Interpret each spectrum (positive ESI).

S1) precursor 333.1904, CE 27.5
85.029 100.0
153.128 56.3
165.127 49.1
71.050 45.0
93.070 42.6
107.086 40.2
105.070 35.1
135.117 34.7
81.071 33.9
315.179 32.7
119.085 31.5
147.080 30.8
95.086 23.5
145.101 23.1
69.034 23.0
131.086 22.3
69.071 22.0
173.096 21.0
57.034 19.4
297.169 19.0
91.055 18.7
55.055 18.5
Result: Ion C16H29O7+, likely [M+H]+ of C16H28O7; structure open. Estimated probability 0.97.
Peak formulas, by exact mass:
- 55.055 C4H7+
- 57.034 C3H5O+
- 69.034 C4H5O+
- 69.071 C5H9+
- 71.050 C4H7O+
- 81.071 C6H9+
- 85.029 C4H5O2+
- 91.055 C7H7+
- 93.070 C7H9+
- 95.086 C7H11+
- 105.070 C8H9+
- 107.086 C8H11+
- 119.085 C9H11+
- 131.086 C10H11+
- 135.117 C10H15+
- 145.101 C11H13+
- 147.080 C10H11O+
- 153.128 C10H17O+
- 165.127 C11H17O+
- 173.096 C12H13O+
- 297.169 C16H25O5+ (2 H2O lost)

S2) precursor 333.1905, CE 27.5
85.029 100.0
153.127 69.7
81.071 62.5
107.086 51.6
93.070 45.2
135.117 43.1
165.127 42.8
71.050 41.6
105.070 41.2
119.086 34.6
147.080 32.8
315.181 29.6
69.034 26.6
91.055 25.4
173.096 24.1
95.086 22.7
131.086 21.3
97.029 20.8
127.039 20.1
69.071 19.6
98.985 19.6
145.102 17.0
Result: Ion C16H29O7+, likely [M+H]+ of C16H28O7; structure open. Estimated probability 0.98.
Peak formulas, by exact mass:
- 69.034 C4H5O+
- 69.071 C5H9+
- 71.050 C4H7O+
- 81.071 C6H9+
- 85.029 C4H5O2+
- 91.055 C7H7+
- 93.070 C7H9+
- 95.086 C7H11+
- 97.029 C5H5O2+
- 105.070 C8H9+
- 107.086 C8H11+
- 119.086 C9H11+
- 127.039 C6H7O3+
- 131.086 C10H11+
- 135.117 C10H15+
- 145.102 C11H13+
- 147.080 C10H11O+
- 153.127 C10H17O+
- 165.127 C11H17O+
- 173.096 C12H13O+
- 315.181 C16H27O6+ (H2O lost)

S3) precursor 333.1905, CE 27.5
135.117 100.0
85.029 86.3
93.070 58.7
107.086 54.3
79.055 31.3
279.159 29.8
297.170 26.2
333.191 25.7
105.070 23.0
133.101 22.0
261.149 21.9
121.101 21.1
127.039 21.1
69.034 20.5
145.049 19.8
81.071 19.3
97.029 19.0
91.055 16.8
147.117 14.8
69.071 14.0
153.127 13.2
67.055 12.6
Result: Ion C16H29O7+, likely [M+H]+ of C16H28O7; structure open. Class: Prenol lipids. Estimated probability 0.96.
Peak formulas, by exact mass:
- 67.055 C5H7+
- 69.034 C4H5O+
- 69.071 C5H9+
- 79.055 C6H7+
- 81.071 C6H9+
- 85.029 C4H5O2+
- 91.055 C7H7+
- 93.070 C7H9+
- 97.029 C5H5O2+
- 105.070 C8H9+
- 107.086 C8H11+
- 121.101 C9H13+
- 127.039 C6H7O3+
- 133.101 C10H13+
- 135.117 C10H15+
- 145.049 C6H9O4+
- 147.117 C11H15+
- 153.127 C10H17O+
- 261.149 C16H21O3+ (H8O4 lost)
- 279.159 C16H23O4+ (3 H2O lost)
- 297.170 C16H25O5+ (2 H2O lost)
- 333.191 C16H29O7+ precursor

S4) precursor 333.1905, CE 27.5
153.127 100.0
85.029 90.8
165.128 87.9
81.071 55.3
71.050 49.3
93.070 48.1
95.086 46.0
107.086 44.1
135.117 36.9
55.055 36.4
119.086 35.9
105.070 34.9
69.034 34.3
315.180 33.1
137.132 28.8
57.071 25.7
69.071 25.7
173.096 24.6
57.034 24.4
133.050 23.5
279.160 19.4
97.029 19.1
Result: Ion C16H29O7+, likely [M+H]+ of C16H28O7; structure open. Estimated probability 0.98.
Peak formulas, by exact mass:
- 55.055 C4H7+
- 57.034 C3H5O+
- 57.071 C4H9+
- 69.034 C4H5O+
- 69.071 C5H9+
- 71.050 C4H7O+
- 81.071 C6H9+
- 85.029 C4H5O2+
- 93.070 C7H9+
- 95.086 C7H11+
- 97.029 C5H5O2+
- 105.070 C8H9+
- 107.086 C8H11+
- 119.086 C9H11+
- 133.050 C5H9O4+
- 135.117 C10H15+
- 137.132 C10H17+
- 153.127 C10H17O+
- 165.128 C11H17O+
- 173.096 C12H13O+
- 279.160 C16H23O4+ (3 H2O lost)
- 315.180 C16H27O6+ (H2O lost)

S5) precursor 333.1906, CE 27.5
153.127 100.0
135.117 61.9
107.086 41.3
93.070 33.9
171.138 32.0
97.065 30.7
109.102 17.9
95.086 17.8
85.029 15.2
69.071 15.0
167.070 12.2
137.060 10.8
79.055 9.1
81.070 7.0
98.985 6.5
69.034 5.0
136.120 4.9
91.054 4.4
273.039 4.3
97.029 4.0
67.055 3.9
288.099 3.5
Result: Ion C16H29O7+, likely [M+H]+ of C16H28O7; structure open. Class: Prenol lipids. Estimated probability 0.94.
Peak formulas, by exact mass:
- 69.034 C4H5O+
- 69.071 C5H9+
- 79.055 C6H7+
- 81.070 C6H9+
- 85.029 C4H5O2+
- 91.054 C7H7+
- 93.070 C7H9+
- 95.086 C7H11+
- 97.029 C5H5O2+
- 97.065 C6H9O+
- 107.086 C8H11+
- 109.102 C8H13+
- 135.117 C10H15+
- 137.060 C8H9O2+
- 153.127 C10H17O+
- 167.070 C9H11O3+
- 171.138 C10H19O2+

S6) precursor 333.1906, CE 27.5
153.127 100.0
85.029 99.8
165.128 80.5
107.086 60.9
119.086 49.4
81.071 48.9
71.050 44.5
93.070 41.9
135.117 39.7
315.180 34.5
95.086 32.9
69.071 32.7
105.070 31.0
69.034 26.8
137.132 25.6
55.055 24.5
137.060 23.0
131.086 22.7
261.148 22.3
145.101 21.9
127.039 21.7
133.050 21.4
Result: Ion C16H29O7+, likely [M+H]+ of C16H28O7; structure open. Estimated probability 0.98.
Peak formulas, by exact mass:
- 55.055 C4H7+
- 69.034 C4H5O+
- 69.071 C5H9+
- 71.050 C4H7O+
- 81.071 C6H9+
- 85.029 C4H5O2+
- 93.070 C7H9+
- 95.086 C7H11+
- 105.070 C8H9+
- 107.086 C8H11+
- 119.086 C9H11+
- 127.039 C6H7O3+
- 131.086 C10H11+
- 133.050 C5H9O4+
- 135.117 C10H15+
- 137.060 C8H9O2+
- 137.132 C10H17+
- 145.101 C11H13+
- 153.127 C10H17O+
- 165.128 C11H17O+
- 261.148 C16H21O3+ (H8O4 lost)
- 315.180 C16H27O6+ (H2O lost)

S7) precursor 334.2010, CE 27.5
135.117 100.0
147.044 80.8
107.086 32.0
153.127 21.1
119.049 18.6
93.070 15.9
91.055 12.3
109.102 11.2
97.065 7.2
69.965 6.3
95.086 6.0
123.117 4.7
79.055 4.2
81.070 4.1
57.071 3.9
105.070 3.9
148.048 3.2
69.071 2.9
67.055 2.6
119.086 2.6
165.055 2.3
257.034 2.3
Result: Ion C19H28NO4+, likely [M+NH4]+ of C19H24O4; structure open. Estimated probability 0.99.
Peak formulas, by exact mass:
- 79.055 C6H7+
- 81.070 C6H9+
- 91.055 C7H7+
- 93.070 C7H9+
- 95.086 C7H11+
- 97.065 C6H9O+
- 107.086 C8H11+
- 109.102 C8H13+
- 119.049 C8H7O+
- 123.117 C9H15+
- 135.117 C10H15+
- 147.044 C9H7O2+
- 153.127 C10H17O+

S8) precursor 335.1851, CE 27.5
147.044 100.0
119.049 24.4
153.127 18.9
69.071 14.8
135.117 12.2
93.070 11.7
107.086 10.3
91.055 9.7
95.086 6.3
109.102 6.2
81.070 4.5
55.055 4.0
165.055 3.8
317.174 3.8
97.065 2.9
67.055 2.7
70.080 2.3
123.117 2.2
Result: Composition C19H27O5+; not identified further. Estimated probability 1.00.
Peak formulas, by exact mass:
- 55.055 C4H7+
- 69.071 C5H9+
- 81.070 C6H9+
- 91.055 C7H7+
- 93.070 C7H9+
- 95.086 C7H11+
- 107.086 C8H11+
- 109.102 C8H13+
- 119.049 C8H7O+
- 135.117 C10H15+
- 147.044 C9H7O2+
- 153.127 C10H17O+

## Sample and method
Species named by the depositors: Michelia maudiae
Mass spectrometer: Q Exactive
Study: Reference metabolome of Michelia maudiae, several tissues, redundant spectra removed
